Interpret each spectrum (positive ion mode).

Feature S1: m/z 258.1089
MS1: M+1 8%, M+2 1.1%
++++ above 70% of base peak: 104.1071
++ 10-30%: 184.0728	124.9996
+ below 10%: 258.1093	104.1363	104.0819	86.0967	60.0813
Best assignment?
Putatively Glycero-3-phosphocholine (C8H20NO6P, [M+H]+): C[N+](C)(C)CCOP(=O)([O-])OCC(O)CO. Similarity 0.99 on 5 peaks. RT 415 s. CE 35.
Fragment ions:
- 60.0813 C3H10N+ loss of C5H11O6P
- 86.0967 C5H12N+ loss of C3H9O6P
- 104.1071 C5H14NO+ loss of C3H7O5P
- 124.9996 C2H6O4P+ loss of C6H15NO2
- 184.0728 C5H15NO4P+ loss of C3H6O2
- 258.1093 C8H21NO6P+ (precursor)

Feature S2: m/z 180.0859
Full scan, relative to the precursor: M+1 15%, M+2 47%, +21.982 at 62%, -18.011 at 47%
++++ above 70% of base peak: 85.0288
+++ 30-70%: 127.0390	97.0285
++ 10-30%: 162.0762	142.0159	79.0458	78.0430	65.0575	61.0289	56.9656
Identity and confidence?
Ion formula C6H14NO5+; adduct and structure open. Confidence 0.98. RT 418 s. CE 35.
Fragment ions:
- 61.0289 C2H5O2+ loss of C4H9NO3
- 85.0288 C4H5O2+ loss of C2H9NO3
- 97.0285 C5H5O2+ loss of CH9NO3
- 127.0390 C6H7O3+ loss of 2 H2O + NH3
- 162.0762 C6H12NO4+ loss of H2O
Candidates, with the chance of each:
- 2-amino-6-(hydroxymethyl)oxane-3,4,5-triol, NC1OC(CO)C(O)C(O)C1O as [M+H]+: 0.16
- 1,6-anhydro-b-glucose, OC1C2COC(O2)C(O)C1O as [M+NH4]+: 0.03
- other: 0.81

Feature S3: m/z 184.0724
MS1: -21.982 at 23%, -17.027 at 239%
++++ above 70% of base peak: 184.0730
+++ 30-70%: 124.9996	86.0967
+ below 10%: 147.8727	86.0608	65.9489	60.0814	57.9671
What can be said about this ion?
[M]+ of C5H15NO4P: Phosphocholine, C[N+](C)(C)CCOP(=O)([O-])O. Confidence 0.94. RT 419 s. CE 35.
Fragment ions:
- 60.0814 C3H10N+ protonated trimethylamine
- 86.0608 C4H8NO+ loss of CH7O3P
- 86.0967 C5H12N+ loss of H3PO4
- 124.9996 C2H6O4P+ loss of C3H9N
- 184.0730 C5H15NO4P+ (precursor)
Candidates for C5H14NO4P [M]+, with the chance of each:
- Phosphocholine, C[N+](C)(C)CCOP(=O)([O-])O: 0.94
- other: 0.06

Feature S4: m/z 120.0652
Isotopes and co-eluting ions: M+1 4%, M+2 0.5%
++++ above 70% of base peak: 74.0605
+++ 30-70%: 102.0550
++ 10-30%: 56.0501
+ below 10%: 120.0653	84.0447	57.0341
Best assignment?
Ion C4H10NO3+, likely [M+H]+ of C4H9NO3; structure open. Confidence 1.00. RT 421 s. CE 35.
Fragment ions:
- 56.0501 C3H6N+ loss of CH2O2 + H2O
- 74.0605 C3H8NO+ loss of CH2O2
- 84.0447 C4H6NO+ loss of 2 H2O
- 102.0550 C4H8NO2+ loss of H2O
- 120.0653 C4H10NO3+ (precursor)
Candidates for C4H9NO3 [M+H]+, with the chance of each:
- threonine, CC(O)C(N)C(=O)O: 0.16
- other: 0.84

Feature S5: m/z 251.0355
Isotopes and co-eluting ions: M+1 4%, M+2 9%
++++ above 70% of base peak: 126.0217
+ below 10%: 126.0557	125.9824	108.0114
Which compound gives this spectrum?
Ion formula C4H15N2O6S2+; adduct and structure open. Confidence 0.94. RT 422 s. CE 35.
Fragment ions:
- 108.0114 C2H6NO2S+ loss of C2H9NO4S
- 126.0217 C2H8NO3S+ loss of C2H7NO3S

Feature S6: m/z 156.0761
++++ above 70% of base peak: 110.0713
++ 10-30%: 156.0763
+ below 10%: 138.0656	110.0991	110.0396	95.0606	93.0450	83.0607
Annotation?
[M+H]+ of C6H9N3O2: histidine, NC(Cc1c[nH]cn1)C(=O)O. Class: Carboxylic acids and derivatives. Confidence 0.90. RT 427 s. CE 35.
Fragment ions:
- 95.0606 C5H7N2+ loss of CH3NO2
- 110.0713 C5H8N3+ histidine immonium
- 156.0763 C6H10N3O2+ (precursor)
Candidates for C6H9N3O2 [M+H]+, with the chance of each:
- histidine, NC(Cc1c[nH]cn1)C(=O)O: 0.90
- other: 0.10

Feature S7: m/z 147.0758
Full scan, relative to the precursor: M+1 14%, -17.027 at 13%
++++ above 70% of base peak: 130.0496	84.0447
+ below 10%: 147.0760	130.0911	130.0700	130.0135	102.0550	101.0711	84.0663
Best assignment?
Neutral formula C5H10N2O3 ([M+H]+); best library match Glutamine, SMILES N=C(O)CCC(N)C(=O)O. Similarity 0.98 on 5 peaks. RT 428 s. CE 35.
Fragment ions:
- 84.0447 C4H6NO+ loss of CH5NO2
- 101.0711 C4H9N2O+ loss of CH2O2
- 102.0550 C4H8NO2+ loss of CH3NO
- 130.0496 C5H8NO3+ loss of NH3
- 147.0760 C5H11N2O3+ (precursor)

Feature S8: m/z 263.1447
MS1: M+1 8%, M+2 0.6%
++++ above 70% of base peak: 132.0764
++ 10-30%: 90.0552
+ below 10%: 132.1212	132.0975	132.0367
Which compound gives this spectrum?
Ion formula C8H19N6O4+; adduct and structure open. Confidence 1.00. RT 433 s. CE 35.
Fragment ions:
- 90.0552 C3H8NO2+ loss of C5H11N5O2
- 132.0764 C4H10N3O2+ loss of C4H9N3O2

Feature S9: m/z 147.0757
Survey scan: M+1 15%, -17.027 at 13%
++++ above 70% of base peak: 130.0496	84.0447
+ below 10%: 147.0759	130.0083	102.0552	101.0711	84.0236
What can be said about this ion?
[M+H]+ of C5H10N2O3: Glutamine, NC(=O)CCC(N)C(=O)O. Confidence 0.91. RT 451 s. CE 35.
Fragment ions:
- 84.0447 C4H6NO+ loss of CH5NO2
- 101.0711 C4H9N2O+ loss of CH2O2
- 130.0496 C5H8NO3+ loss of NH3
- 147.0759 C5H11N2O3+ (precursor)
Candidates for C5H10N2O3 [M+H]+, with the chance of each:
- Glutamine, NC(=O)CCC(N)C(=O)O: 0.91
- other: 0.09

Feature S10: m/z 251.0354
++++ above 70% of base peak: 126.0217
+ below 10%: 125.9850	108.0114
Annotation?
Ion formula C4H15N2O6S2+; adduct and structure open. Confidence 0.94. RT 452 s. CE 35.
Fragment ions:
- 108.0114 C2H6NO2S+ loss of C2H9NO4S
- 126.0217 C2H8NO3S+ loss of C2H7NO3S

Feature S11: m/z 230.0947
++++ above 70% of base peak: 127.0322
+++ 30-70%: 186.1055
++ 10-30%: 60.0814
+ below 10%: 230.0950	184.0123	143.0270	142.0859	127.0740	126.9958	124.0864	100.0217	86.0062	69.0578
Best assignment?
[M+H]+, C9H15N3O2S, C[N+](C)(C)C(Cc1c[nH]c(=S)[nH]1)C(=O)[O-], Ergothioneine [level 2]. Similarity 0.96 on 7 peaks. RT 455 s. CE 35.
Fragment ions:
- 60.0814 C3H10N+ protonated trimethylamine
- 86.0062 C3H4NS+ loss of C6H12N2O2
- 100.0217 C4H6NS+ loss of C5H10N2O2
- 127.0322 C5H7N2S+ loss of C4H9NO2
- 143.0270 C5H7N2OS+ loss of C4H9NO
- 186.1055 C8H16N3S+ loss of CO2
- 230.0950 C9H16N3O2S+ (precursor)

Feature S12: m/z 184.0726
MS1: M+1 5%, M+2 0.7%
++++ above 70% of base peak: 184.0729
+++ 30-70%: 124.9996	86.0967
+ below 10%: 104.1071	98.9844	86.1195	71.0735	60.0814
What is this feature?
Ion formula C5H15NO4P+; adduct and structure open. Confidence 1.00. RT 457 s. CE 35.
Fragment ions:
- 60.0814 C3H10N+ loss of C2H5O4P
- 86.0967 C5H12N+ loss of H3PO4
- 124.9996 C2H6O4P+ loss of C3H9N
- 184.0729 C5H15NO4P+ (precursor)

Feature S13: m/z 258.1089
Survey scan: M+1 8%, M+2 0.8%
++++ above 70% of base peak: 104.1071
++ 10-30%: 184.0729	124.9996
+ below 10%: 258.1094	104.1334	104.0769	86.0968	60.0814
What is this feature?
Neutral formula C8H20NO6P ([M+H]+); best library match Glycero-3-phosphocholine, SMILES C[N+](C)(C)CCOP(=O)([O-])OCC(O)CO. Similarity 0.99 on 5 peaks. RT 458 s. CE 35.
Fragment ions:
- 60.0814 C3H10N+ loss of C5H11O6P
- 86.0968 C5H12N+ loss of C3H9O6P
- 104.1071 C5H14NO+ loss of C3H7O5P
- 124.9996 C2H6O4P+ loss of C6H15NO2
- 184.0729 C5H15NO4P+ loss of C3H6O2
- 258.1094 C8H21NO6P+ (precursor)

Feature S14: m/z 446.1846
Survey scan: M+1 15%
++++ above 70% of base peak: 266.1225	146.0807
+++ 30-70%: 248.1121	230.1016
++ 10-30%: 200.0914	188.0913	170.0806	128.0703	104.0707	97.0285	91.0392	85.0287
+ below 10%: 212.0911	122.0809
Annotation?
Ion C16H32NO13+, likely [M+H]+ of C16H31NO13; structure open. Confidence 0.99. RT 461 s. CE 35.
Fragment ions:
- 85.0287 C4H5O2+
- 91.0392 C3H7O3+
- 97.0285 C5H5O2+
- 104.0707 C4H10NO2+
- 122.0809 C4H12NO3+
- 128.0703 C6H10NO2+
- 146.0807 C6H12NO3+
- 170.0806 C8H12NO3+
- 188.0913 C8H14NO4+
- 200.0914 C9H14NO4+
- 212.0911 C10H14NO4+
- 230.1016 C10H16NO5+
- 248.1121 C10H18NO6+ loss of C6H14O7
- 266.1225 C10H20NO7+ loss of C6H12O6

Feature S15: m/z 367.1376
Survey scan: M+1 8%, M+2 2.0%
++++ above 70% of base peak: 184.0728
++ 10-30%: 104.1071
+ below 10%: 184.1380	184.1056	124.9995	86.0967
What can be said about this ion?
Ion formula C10H29N2O8P2+; adduct and structure open. This ion alone may not settle the call. Confidence 0.98. RT 463 s. CE 35.
Fragment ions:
- 86.0967 C5H12N+
- 104.1071 C5H14NO+
- 184.0728 C5H15NO4P+ loss of C5H14NO4P

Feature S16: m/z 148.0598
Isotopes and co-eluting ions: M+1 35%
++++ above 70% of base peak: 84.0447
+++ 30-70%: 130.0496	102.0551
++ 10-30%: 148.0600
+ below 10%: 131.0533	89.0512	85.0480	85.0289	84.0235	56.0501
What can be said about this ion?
glutamic acid, C5H9NO4, [M+H]+, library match (level 2). SMILES NC(CCC(=O)O)C(=O)O. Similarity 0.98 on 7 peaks. RT 469 s. CE 35.
Fragment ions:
- 56.0501 C3H6N+ loss of C2H4O4
- 84.0447 C4H6NO+ loss of CH2O2 + H2O
- 85.0289 C4H5O2+ loss of CH5NO2
- 102.0551 C4H8NO2+ loss of CH2O2
- 130.0496 C5H8NO3+ loss of H2O
- 148.0600 C5H10NO4+ (precursor)

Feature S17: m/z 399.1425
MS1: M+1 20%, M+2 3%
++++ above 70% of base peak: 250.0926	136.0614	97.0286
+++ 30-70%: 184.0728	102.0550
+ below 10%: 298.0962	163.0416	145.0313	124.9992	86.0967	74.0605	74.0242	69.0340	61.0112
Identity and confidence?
[M+H]+ of S-adenosyl-L-methionine (C15H22N6O5S); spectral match. C[S+](CCC(N)C(=O)[O-])CC1OC(n2cnc3c(N)ncnc32)C(O)C1O. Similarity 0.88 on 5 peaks. RT 484 s. CE 35.
Fragment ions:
- 97.0286 C5H5O2+
- 102.0550 C4H8NO2+
- 136.0614 C5H6N5+ protonated adenine
- 250.0926 C10H12N5O3+ (piece *CC1OC(n2cnc3c(N)ncnc32)C(O)C1O)
- 298.0962 C11H16N5O3S+ loss of C4H7NO2

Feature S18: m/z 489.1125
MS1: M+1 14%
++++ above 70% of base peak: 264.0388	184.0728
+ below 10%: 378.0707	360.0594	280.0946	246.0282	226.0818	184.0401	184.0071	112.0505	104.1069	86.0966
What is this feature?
[M+H]+ of Citicoline (C14H26N4O11P2); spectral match. C[N+](C)(C)CCOP(=O)([O-])OP(=O)(O)OCC1OC(n2ccc(N)nc2=O)C(O)C1O. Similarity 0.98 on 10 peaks. RT 485 s. CE 35.
Fragment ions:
- 86.0966 C5H12N+
- 104.1069 C5H14NO+ choline
- 112.0505 C4H6N3O+ (piece *n1ccc(N)nc1=O)
- 184.0728 C5H15NO4P+ phosphocholine head group
- 226.0818 C9H12N3O4+ (piece *CC1OC(n2ccc(N)nc2=O)C(O)C1O)
- 280.0946 C10H19NO6P+

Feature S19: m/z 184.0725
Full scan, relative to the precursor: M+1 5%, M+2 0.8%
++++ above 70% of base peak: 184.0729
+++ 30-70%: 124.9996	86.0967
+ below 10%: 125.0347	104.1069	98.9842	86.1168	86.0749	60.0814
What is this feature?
Ion formula C5H15NO4P+; adduct and structure open. Possibly formed in the source. Confidence 1.00. RT 487 s. CE 35.
Fragment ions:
- 60.0814 C3H10N+ loss of C2H5O4P
- 86.0967 C5H12N+ loss of H3PO4
- 98.9842 H4O4P+ loss of C5H11N
- 124.9996 C2H6O4P+ loss of C3H9N
- 184.0729 C5H15NO4P+ (precursor)

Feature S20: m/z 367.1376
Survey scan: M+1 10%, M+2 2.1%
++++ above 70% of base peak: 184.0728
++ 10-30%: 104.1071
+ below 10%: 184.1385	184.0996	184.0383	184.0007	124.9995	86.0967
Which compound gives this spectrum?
Ion formula C10H29N2O8P2+; adduct and structure open. This ion alone may not settle the call. Confidence 0.94. RT 488 s. CE 35.
Fragment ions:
- 104.1071 C5H14NO+
- 184.0728 C5H15NO4P+ loss of C5H14NO4P

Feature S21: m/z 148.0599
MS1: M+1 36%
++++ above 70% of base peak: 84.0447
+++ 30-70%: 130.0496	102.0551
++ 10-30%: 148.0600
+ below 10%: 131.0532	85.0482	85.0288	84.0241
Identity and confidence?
[M+H]+ of glutamic acid (C5H9NO4); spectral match. NC(CCC(=O)O)C(=O)O. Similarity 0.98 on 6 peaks. RT 491 s. CE 35.
Fragment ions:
- 84.0447 C4H6NO+ loss of CH2O2 + H2O
- 85.0288 C4H5O2+ loss of CH5NO2
- 102.0551 C4H8NO2+ loss of CH2O2
- 130.0496 C5H8NO3+ loss of H2O
- 148.0600 C5H10NO4+ (precursor)

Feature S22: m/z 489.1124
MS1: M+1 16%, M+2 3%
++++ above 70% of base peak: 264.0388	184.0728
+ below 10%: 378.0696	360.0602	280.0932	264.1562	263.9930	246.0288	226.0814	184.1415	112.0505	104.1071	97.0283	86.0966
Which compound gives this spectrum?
[M+H]+, C14H26N4O11P2, O=P(O)(OCC1OC(n2ccc(N)nc2=O)C(O)C1O)OP(=O)([O-])OCC[N+](C)(C)C, Citicoline [level 2]. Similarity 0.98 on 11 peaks. RT 506 s. CE 35.
Fragment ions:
- 86.0966 C5H12N+
- 97.0283 C5H5O2+
- 104.1071 C5H14NO+ choline
- 112.0505 C4H6N3O+ (piece *n1ccc(N)nc1=O)
- 184.0728 C5H15NO4P+ phosphocholine head group
- 226.0814 C9H12N3O4+ (piece *CC1OC(n2ccc(N)nc2=O)C(O)C1O)

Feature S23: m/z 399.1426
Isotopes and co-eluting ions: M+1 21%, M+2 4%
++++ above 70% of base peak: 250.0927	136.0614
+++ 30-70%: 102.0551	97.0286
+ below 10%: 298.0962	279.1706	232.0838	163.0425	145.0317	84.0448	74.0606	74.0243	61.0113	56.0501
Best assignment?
[M+H]+ of S-adenosyl-L-methionine (C15H22N6O5S); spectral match. C[S+](CCC(N)C(=O)[O-])CC1OC(n2cnc3c(N)ncnc32)C(O)C1O. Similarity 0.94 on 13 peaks. RT 506 s. CE 35.
Fragment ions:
- 56.0501 C3H6N+
- 61.0113 C2H5S+
- 74.0243 C2H4NO2+
- 74.0606 C3H8NO+
- 84.0448 C4H6NO+
- 97.0286 C5H5O2+
- 102.0551 C4H8NO2+
- 136.0614 C5H6N5+ protonated adenine
- 145.0317 C6H9O2S+
- 163.0425 C6H11O3S+
- 250.0927 C10H12N5O3+ (piece *CC1OC(n2cnc3c(N)ncnc32)C(O)C1O)
- 298.0962 C11H16N5O3S+ loss of C4H7NO2

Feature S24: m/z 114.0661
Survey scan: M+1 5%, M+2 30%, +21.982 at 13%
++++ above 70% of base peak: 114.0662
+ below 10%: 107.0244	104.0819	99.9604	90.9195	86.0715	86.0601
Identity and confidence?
Ion C4H8N3O+, likely [M+H]+ of C4H7N3O; structure open. Confidence 0.90. RT 509 s. CE 35.
Fragment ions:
- 86.0715 C3H8N3+ loss of CO
- 114.0662 C4H8N3O+ (precursor)
Candidates, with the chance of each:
- Creatinine, CN1CC(=O)NC1=N as [M+H]+: 0.48
- Creatine, CN(CC(=O)O)C(=N)N as [M+H-H2O]+: 0.05
- other: 0.47

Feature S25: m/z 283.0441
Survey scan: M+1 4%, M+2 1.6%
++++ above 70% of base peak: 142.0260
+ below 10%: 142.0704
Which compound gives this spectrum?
Ion formula C4H17N2O8P2+; adduct and structure open. Confidence 0.93. RT 522 s. CE 35.
Fragment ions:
- 142.0260 C2H9NO4P+ loss of C2H8NO4P

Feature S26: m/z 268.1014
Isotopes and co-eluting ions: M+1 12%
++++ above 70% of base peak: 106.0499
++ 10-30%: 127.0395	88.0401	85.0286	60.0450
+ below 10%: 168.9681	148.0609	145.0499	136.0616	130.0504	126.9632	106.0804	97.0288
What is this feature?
Ion C9H18NO8+, likely [M+H]+ of C9H17NO8; structure open. Confidence 0.98. RT 525 s. CE 35.
Fragment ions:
- 60.0450 C2H6NO+
- 85.0286 C4H5O2+ loss of C5H13NO6
- 88.0401 C3H6NO2+ loss of C6H12O6
- 97.0288 C5H5O2+ loss of C4H13NO6
- 106.0499 C3H8NO3+ loss of C6H10O5
- 127.0395 C6H7O3+ loss of C3H11NO5
- 145.0499 C6H9O4+ loss of C3H9NO4
- 148.0609 C5H10NO4+ loss of C4H8O4
Candidates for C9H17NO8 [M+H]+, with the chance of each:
- O-(alpha-mannosyl)-serine, NC(COC1OC(CO)C(O)C(O)C1O)C(=O)O: 0.15
- O=C(O)C(CO)NC1OC(CO)C(O)C(O)C1O: 0.15
- other: 0.70

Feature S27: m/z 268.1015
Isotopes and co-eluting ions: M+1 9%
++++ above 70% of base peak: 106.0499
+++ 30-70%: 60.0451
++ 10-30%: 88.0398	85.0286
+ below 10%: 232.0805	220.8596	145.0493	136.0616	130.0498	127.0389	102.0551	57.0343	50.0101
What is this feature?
Ion C9H18NO8+, likely [M+H]+ of C9H17NO8; structure open. Confidence 0.98. RT 547 s. CE 35.
Fragment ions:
- 60.0451 C2H6NO+
- 85.0286 C4H5O2+ loss of C5H13NO6
- 88.0398 C3H6NO2+ loss of C6H12O6
- 102.0551 C4H8NO2+ loss of C5H10O6
- 106.0499 C3H8NO3+ loss of C6H10O5
- 127.0389 C6H7O3+ loss of C3H11NO5
- 130.0498 C5H8NO3+ loss of C4H10O5
- 145.0493 C6H9O4+ loss of C3H9NO4
- 232.0805 C9H14NO6+ loss of 2 H2O
Candidates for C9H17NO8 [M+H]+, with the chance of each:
- O-(alpha-mannosyl)-serine, NC(COC1OC(CO)C(O)C(O)C1O)C(=O)O: 0.15
- O=C(O)C(CO)NC1OC(CO)C(O)C(O)C1O: 0.15
- other: 0.70

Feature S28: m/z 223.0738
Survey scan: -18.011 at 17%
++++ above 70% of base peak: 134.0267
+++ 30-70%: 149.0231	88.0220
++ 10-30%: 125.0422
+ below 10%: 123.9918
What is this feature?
[M+H]+ of C7H14N2O4S: Cystathionine, NC(CCSCC(N)C(=O)O)C(=O)O. Class: Carboxylic acids and derivatives. Confidence 0.91. RT 553 s. CE 35.
Fragment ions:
- 88.0220 C3H6NS+ loss of C4H9NO4
- 134.0267 C4H8NO2S+ loss of C3H7NO2
Candidates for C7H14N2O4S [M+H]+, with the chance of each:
- Cystathionine, NC(CCSCC(N)C(=O)O)C(=O)O: 0.91
- other: 0.09

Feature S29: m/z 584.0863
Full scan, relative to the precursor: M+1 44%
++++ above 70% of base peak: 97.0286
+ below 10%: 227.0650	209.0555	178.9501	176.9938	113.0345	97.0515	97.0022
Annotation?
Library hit: Uridine diphosphate glucose; C15H24N2O17P2; [M+NH4]+; O=c1ccn(C2OC(COP(=O)(O)OP(=O)(O)OC3OC(CO)C(O)C(O)C3O)C(O)C2O)c(=O)[nH]1. Stereochemistry is not determined. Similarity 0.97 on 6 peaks. RT 566 s. CE 35.
Fragment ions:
- 97.0286 C5H5O2+
- 113.0345 C4H5N2O2+
- 176.9938 C5H6O5P+
- 209.0555 C9H9N2O4+
- 227.0650 C9H11N2O5+

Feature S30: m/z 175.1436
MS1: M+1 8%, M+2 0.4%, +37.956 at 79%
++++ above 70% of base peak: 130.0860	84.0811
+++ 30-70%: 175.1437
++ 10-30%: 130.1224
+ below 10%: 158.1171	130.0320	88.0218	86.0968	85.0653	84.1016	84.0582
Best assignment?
Ion C8H19N2O2+, likely [M+H]+ of C8H18N2O2; structure open. Confidence 0.81. RT 585 s. CE 35.
Fragment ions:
- 84.0811 C5H10N+ loss of C3H9NO2
- 130.0860 C6H12NO2+ loss of C2H7N
- 130.1224 C7H16NO+ loss of CH3NO
- 158.1171 C8H16NO2+ loss of NH3
- 175.1437 C8H19N2O2+ (precursor)
Candidates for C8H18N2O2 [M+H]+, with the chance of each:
- N6,N6-Dimethyllysine, CN(C)CCCCC(N)C(=O)O: 0.38
- 2-amino-6-(ethylamino)hexanoic acid, CCNCCCCC(N)C(=O)O: 0.05
- other: 0.57

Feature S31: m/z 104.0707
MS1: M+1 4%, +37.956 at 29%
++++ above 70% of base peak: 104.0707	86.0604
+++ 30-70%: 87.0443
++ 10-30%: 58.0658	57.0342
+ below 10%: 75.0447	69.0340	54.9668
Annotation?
Ion formula C4H10NO2+; adduct and structure open. Confidence 1.00. RT 590 s. CE 35.
Fragment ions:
- 57.0342 C3H5O+ loss of CH5NO
- 58.0658 C3H8N+ loss of CH2O2
- 69.0340 C4H5O+ loss of H2O + NH3
- 75.0447 C3H7O2+ loss of CH3N
- 86.0604 C4H8NO+ loss of H2O
- 87.0443 C4H7O2+ loss of NH3
- 104.0707 C4H10NO2+ (precursor)

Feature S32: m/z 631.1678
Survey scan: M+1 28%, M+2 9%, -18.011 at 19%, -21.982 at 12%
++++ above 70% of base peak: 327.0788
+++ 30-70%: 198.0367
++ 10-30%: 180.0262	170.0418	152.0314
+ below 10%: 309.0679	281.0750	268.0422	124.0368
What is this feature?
Ion formula C22H32N4NaO16+; adduct and structure open. Confidence 0.98. RT 597 s. CE 35.
Fragment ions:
- 152.0314 C5H7NNaO3+
- 170.0418 C5H9NNaO4+
- 180.0262 C6H7NNaO4+

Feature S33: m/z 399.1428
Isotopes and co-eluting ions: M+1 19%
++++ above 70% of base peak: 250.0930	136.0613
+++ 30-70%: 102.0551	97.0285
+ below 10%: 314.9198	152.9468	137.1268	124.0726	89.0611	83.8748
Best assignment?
Ion formula C15H23N6O5S+; adduct and structure open. Class: 5'-deoxyribonucleosides. Confidence 1.00. RT 607 s. CE 35.
Fragment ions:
- 97.0285 C5H5O2+
- 102.0551 C4H8NO2+
- 250.0930 C10H12N5O3+ loss of C5H11NO2S

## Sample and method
Organism: Mus musculus
Mass spectrometer: Thermo Q Exactive Orbitrap
Study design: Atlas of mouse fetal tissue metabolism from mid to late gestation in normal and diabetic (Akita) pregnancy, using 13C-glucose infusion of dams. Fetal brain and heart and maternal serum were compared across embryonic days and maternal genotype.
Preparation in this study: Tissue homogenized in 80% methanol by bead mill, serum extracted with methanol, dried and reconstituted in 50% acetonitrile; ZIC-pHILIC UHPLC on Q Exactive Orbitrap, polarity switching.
Time: embryonic day 15
Material: fetal brain
Treatment: 13C-glucose infusion of dam for 3 hours
Genotype: wild type dam
Health: normal pregnancy (euglycemic)
Dataset: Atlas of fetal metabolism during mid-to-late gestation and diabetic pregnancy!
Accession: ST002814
